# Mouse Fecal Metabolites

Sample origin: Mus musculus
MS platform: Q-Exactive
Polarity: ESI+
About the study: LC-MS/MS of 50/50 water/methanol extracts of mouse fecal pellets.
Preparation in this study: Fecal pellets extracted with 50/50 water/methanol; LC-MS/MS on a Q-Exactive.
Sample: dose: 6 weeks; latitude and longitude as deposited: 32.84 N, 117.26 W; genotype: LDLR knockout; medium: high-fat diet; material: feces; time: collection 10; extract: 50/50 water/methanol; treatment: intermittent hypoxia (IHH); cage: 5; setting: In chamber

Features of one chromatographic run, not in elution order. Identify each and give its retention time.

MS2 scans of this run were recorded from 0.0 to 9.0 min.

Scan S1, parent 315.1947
147.0805 <100> "C10H11O+"
271.2052 <32> "C19H27O+ (loss of CO2)"
269.1894 <29> "C19H25O+ (loss of CH2O2)"
95.0855 <26> "C7H11+"
149.0597 <25>
121.1013 <23> "C9H13+"
253.1946 <22> "C19H25+ (loss of CH2O3)"
109.1013 <22> "C8H13+"
297.1848 <18>
149.0963 <17> "C10H13O+"
107.0856 <17> "C8H11+"
81.0700 <17> "C6H9+"
133.1014 <16> "C10H13+"
187.1117 <15> "C13H15O+"
147.1171 <15> "C11H15+"
197.1328 <14> "C15H17+"
145.1015 <14> "C11H13+"
137.0963 <14> "C9H13O+"
251.1794 <14> "C19H23+ (loss of CH2O2 + H2O)"
163.1117 <14> "C11H15O+"
241.1950 <13> "C18H25+ (loss of C2H2O3)"
69.0702 <13> "C5H9+"
299.1995 <13>
93.0699 <12> "C7H9+"
159.1168 <12> "C12H15+"
211.1482 <12>
105.0700 <12> "C8H9+"
119.0857 <11> "C9H11+"
Which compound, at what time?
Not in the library, but it fragments like 7-ethenyl-1,4a,7-trimethyl-6-oxo-2,3,4,8,8a,9,10,10a-octahydrophenanthrene-1-carboxylic acid (C=CC1(C)CC2CCC3C(C)(C(=O)O)CCCC3(C)C2=CC1=O) offset by -2.0157 = -H2. Formula C20H26O3, [M+H]+. The link is tentative. Retention time: 303 s.

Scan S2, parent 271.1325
151.0756 <100> "C9H11O2+"
133.0651 <35> "C9H9O+"
152.0789 <12>
153.0184 <8>
177.0911 <5> "C11H13O2+ (loss of C6H6O)"
147.0445 <5> "C9H7O2+"
123.0807 <5> "C8H11O+"
227.1437 <5> "C16H19O+ (loss of CO2)"
105.0700 <4> "C8H9+"
134.0684 <4>
95.0856 <4>
What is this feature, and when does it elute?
Tentative composition C17H19O3+. Retention time: 223 s.

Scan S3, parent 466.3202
76.0395 <100> "C2H6NO2+"
159.1168 <50> "C12H15+"
76.0760 <47>
81.0701 <45> "C6H9+"
95.0855 <41> "C7H11+"
337.2513 <41> "C24H33O+"
109.1013 <41> "C8H13+"
58.0656 <41>
107.0855 <38> "C8H11+"
133.1013 <36> "C10H13+"
139.0506 <35>
121.1013 <35> "C9H13+"
126.0224 <34>
147.1171 <33> "C11H15+"
119.0858 <32> "C9H11+"
145.1012 <30> "C11H13+"
319.2411 <30>
430.3022 <28>
161.1327 <27> "C12H17+"
299.1437 <26>
173.1329 <26> "C13H17+"
185.1325 <25> "C14H17+"
93.0701 <25> "C7H9+"
199.1486 <23> "C15H19+"
105.0711 <23> "C8H9+"
131.0873 <21>
412.2925 <21>
355.2687 <20>
Identity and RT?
Level 3: C26H43NO6 | [M+H]+ | glycohyocholic acid or isomer | CC(CCC(=O)NCC(=O)O)C1CCC2C3C(O)C(O)C4CC(O)CCC4(C)C3CCC12C. Retention time: 219 s.

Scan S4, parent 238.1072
192.1020 <100> "C11H14NO2+ (loss of CH2O2)"
132.0809 <44> "C9H10N+"
120.0808 <17> "C8H10N+"
166.0862 <16> "C9H12NO2+ (loss of C3H4O2)"
220.1332 <15>
193.1059 <14>
72.0810 <13> "C4H10N+"
133.0847 <6>
149.0596 <6> "C9H9O2+ (loss of C3H7NO2)"
89.0600 <5> "C4H9O2+"
84.0807 <5> "C5H10N+"
238.1072 <5> "C12H16NO4+ (precursor)"
167.0919 <4>
135.0821 <4>
70.0659 <4> "C4H8N+"
86.0973 <4> "C5H12N+"
192.0781 <4>
178.0893 <3>
129.1040 <3>
221.1396 <3>
121.0857 <3>
Annotation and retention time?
C12H16NO4+; most likely C12H15NO4 as [M+H]+. No structure assigned. Likely class: Carboxylic acids and derivatives. Retention time: 61 s.
Structure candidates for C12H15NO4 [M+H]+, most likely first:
N-lactoyl-phenylalanine, CC(O)C(=O)NC(Cc1ccccc1)C(=O)O 6%
2-[(2-methoxyacetyl)amino]-3-phenylpropanoic acid, COCC(=O)NC(Cc1ccccc1)C(=O)O 4%
other 90%

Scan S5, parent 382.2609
382.2590 <100> "C21H36NO5+ (precursor)"
70.0654 <14> "C4H8N+"
364.2489 <13> "C21H34NO4+ (loss of H2O)"
86.0965 <12> "C5H12N+"
72.0810 <8> "C4H10N+"
137.0600 <8> "C8H9O2+"
244.1907 <7> "C13H26NO3+"
346.2381 <7> "C21H32NO3+ (loss of 2 H2O)"
91.0542 <7> "C7H7+"
230.1750 <6> "C12H24NO3+"
120.0810 <6> "C8H10N+"
94.0651 <6> "C6H8N+"
162.0675 <5> "C10H10O2+•"
328.2266 <5> "C21H30NO2+ (loss of 3 H2O)"
110.0716 <5>
105.0699 <4> "C8H9+"
365.2537 <4>
116.0706 <4> "C5H10NO2+"
136.0758 <4> "C8H10NO+"
121.0649 <4> "C8H9O+"
84.0808 <4> "C5H10N+"
149.0599 <4> "C9H9O2+"
161.0598 <3> "C10H9O2+"
129.1039 <3>
212.1644 <3> "C12H22NO2+"
74.0602 <3> "C3H8NO+"
147.0461 <2>
276.0854 <2>
What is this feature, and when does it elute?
C21H36NO5+; most likely C21H35NO5 as [M+H]+. No structure assigned. Retention time: 135 s.

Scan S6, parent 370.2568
317.2104 <100> "C20H29O3+ (loss of 2 H2O + NH3)"
353.2477 <78>
271.2051 <73> "C19H27O+ (loss of CH9NO4)"
228.0479 <71>
211.1484 <56>
253.1948 <53> "C19H25+"
123.1170 <42> "C9H15+"
201.1641 <35> "C15H21+"
159.1169 <31> "C12H15+"
299.2000 <31> "C20H27O2+ (loss of H9NO3)"
247.1691 <28>
318.2141 <25>
197.1329 <25> "C15H17+"
157.1014 <25> "C12H13+"
95.0856 <24> "C7H11+"
81.0700 <24> "C6H9+"
289.2155 <24> "C19H29O2+ (loss of CH7NO3)"
133.1015 <24> "C10H13+"
93.0700 <24> "C7H9+"
121.1014 <23> "C9H13+"
145.1014 <22> "C11H13+"
107.0856 <21> "C8H11+"
186.1492 <21> "C10H20NO2+"
335.2340 <20>
109.1013 <19> "C8H13+"
131.0857 <19> "C10H11+"
147.1169 <19> "C11H15+"
183.1171 <17> "C14H15+"
What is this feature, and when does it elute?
The ion is C20H36NO5+. Retention time: 238 s.

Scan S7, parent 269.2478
109.1013 <100> "C8H13+"
57.0703 <93> "C4H9+"
95.0855 <90> "C7H11+"
69.0702 <84> "C5H9+"
81.0700 <76> "C6H9+"
71.0858 <74> "C5H11+"
83.0856 <68> "C6H11+"
123.1170 <65> "C9H15+"
121.1013 <49> "C9H13+"
97.1012 <42> "C7H13+"
149.1325 <40>
135.1171 <40> "C10H15+"
85.1013 <39> "C6H13+"
107.0856 <38> "C8H11+"
67.0546 <34> "C5H7+"
55.0547 <32> "C4H7+"
137.1328 <30> "C10H17+"
163.1483 <29>
111.1168 <26> "C8H15+"
93.0700 <26> "C7H9+"
233.2261 <23> "C17H29+ (loss of 2 H2O)"
191.1801 <23> "C14H23+ (loss of C3H10O2)"
85.0648 <17> "C5H9O+"
133.1018 <17> "C10H13+"
127.1134 <15>
177.1663 <14>
151.1500 <14>
105.0710 <13> "C8H9+"
Identity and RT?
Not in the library, but it fragments like FA 18:1 offset by -14.0157 = -CH2. Formula C17H32O2, [M+H]+. Suggests one CH2 fewer (demethylated form or lower homolog). Treat the relationship as a lead only. Retention time: 322 s.

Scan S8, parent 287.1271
269.1167 <100> "C17H17O3+ (loss of H2O)"
251.1063 <55> "C17H15O2+ (loss of 2 H2O)"
270.1201 <25>
107.0492 <20> "C7H7O+"
252.1096 <12>
159.0440 <11> "C10H7O2+"
209.0961 <9> "C15H13O+ (loss of C2H6O3)"
137.0599 <8> "C8H9O2+"
125.0598 <7> "C7H9O2+"
109.0649 <7> "C7H9O+"
237.0906 <6> "C16H13O2+ (loss of CH6O2)"
145.0649 <6> "C10H9O+"
163.0752 <4> "C10H11O2+"
133.0650 <4> "C9H9O+"
236.0830 <4>
219.0803 <4>
191.0856 <4>
149.0597 <4>
131.0493 <3>
Which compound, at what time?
The ion is C17H19O4+. Retention time: 162 s.

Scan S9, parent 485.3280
439.3212 <100> "C29H43O3+ (loss of CH2O2)"
393.3157 <66> "C28H41O+ (loss of C2H4O4)"
264.2682 <49>
161.1325 <45> "C12H17+"
95.0855 <44> "C7H11+"
421.3104 <40> "C29H41O2+ (loss of CH2O2 + H2O)"
440.3242 <38>
173.1327 <38> "C13H17+"
121.1013 <36> "C9H13+"
109.1013 <35> "C8H13+"
119.0857 <34> "C9H11+"
107.0857 <33> "C8H11+"
187.1485 <32> "C14H19+"
179.1433 <31> "C12H19O+"
191.1433 <30> "C13H19O+"
147.1171 <30> "C11H15+"
116.0708 <27>
394.3185 <27>
255.2107 <27> "C19H27+"
133.1014 <26> "C10H13+"
81.0700 <25> "C6H9+"
135.1172 <25> "C10H15+"
207.1415 <22>
89.0597 <21>
175.1484 <21> "C13H19+"
229.1950 <20> "C17H25+"
145.1014 <20> "C11H13+"
159.1190 <19>
Which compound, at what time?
The ion is C30H45O5+. Retention time: 309 s.
Structure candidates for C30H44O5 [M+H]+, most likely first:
C=C(C)C1CCC2(C(=O)O)CCC3(C(=O)O)C(CCC4C5(C)CCC(=O)C(C)(C)C5CCC43C)C12 25%
other 75%

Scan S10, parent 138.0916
138.0916 <100> "C8H12NO+ (precursor)"
123.0680 <8> "C7H9NO+•"
93.0699 <8> "C7H9+ (loss of CH3NO)"
56.9653 <6>
121.0412 <5>
81.0701 <5> "C6H9+ (loss of C2H3NO)"
95.0493 <4> "C6H7O+ (loss of C2H5N)"
67.0546 <4> "C5H7+ (loss of C3H5NO)"
69.0702 <4> "C5H9+ (loss of C3H3NO)"
95.0866 <4> "C7H11+ (loss of HNCO)"
94.0661 <4> "C6H8N+ (loss of C2H4O)"
79.0544 <4> "C6H7+ (loss of C2H5NO)"
116.9674 <4>
91.0544 <4> "C7H7+ (loss of CH5NO)"
121.1029 <3>
97.0648 <3> "C6H9O+ (loss of C2H3N)"
122.0363 <3>
110.0979 <3>
116.9742 <2>
55.0552 <2> "C4H7+ (loss of C4H5NO)"
55.9353 <2>
111.0568 <2>
83.0502 <2> "C5H7O+ (loss of C3H5N)"
95.0614 <2>
122.0614 <2>
121.0664 <2>
128.9523 <2>
57.0343 <2> "C3H5O+ (loss of C5H7N)"
Identity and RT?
The ion is C8H12NO+. Retention time: 175 s.

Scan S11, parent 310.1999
292.1902 <100> "C17H26NO3+ (loss of H2O)"
264.1954 <59> "C16H26NO2+ (loss of CH2O2)"
293.1926 <21>
247.1691 <19> "C16H23O2+ (loss of CH5NO2)"
222.1489 <18> "C13H20NO2+ (loss of C4H8O2)"
265.1992 <13>
310.2005 <13> "C17H28NO4+ (precursor)"
229.1587 <10> "C16H21O+ (loss of CH7NO3)"
259.1687 <7>
201.1639 <7> "C15H21+"
81.0700 <6> "C6H9+"
95.0856 <6> "C7H11+"
145.1012 <5> "C11H13+"
109.1013 <4> "C8H13+"
163.1113 <4> "C11H15O+"
121.1014 <4> "C9H13+"
222.1146 <4>
93.0699 <4>
107.0856 <4>
213.1639 <3>
277.1799 <3>
83.0855 <3>
131.0859 <3>
119.0857 <3>
Identity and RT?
The ion is C17H28NO4+. Retention time: 215 s.
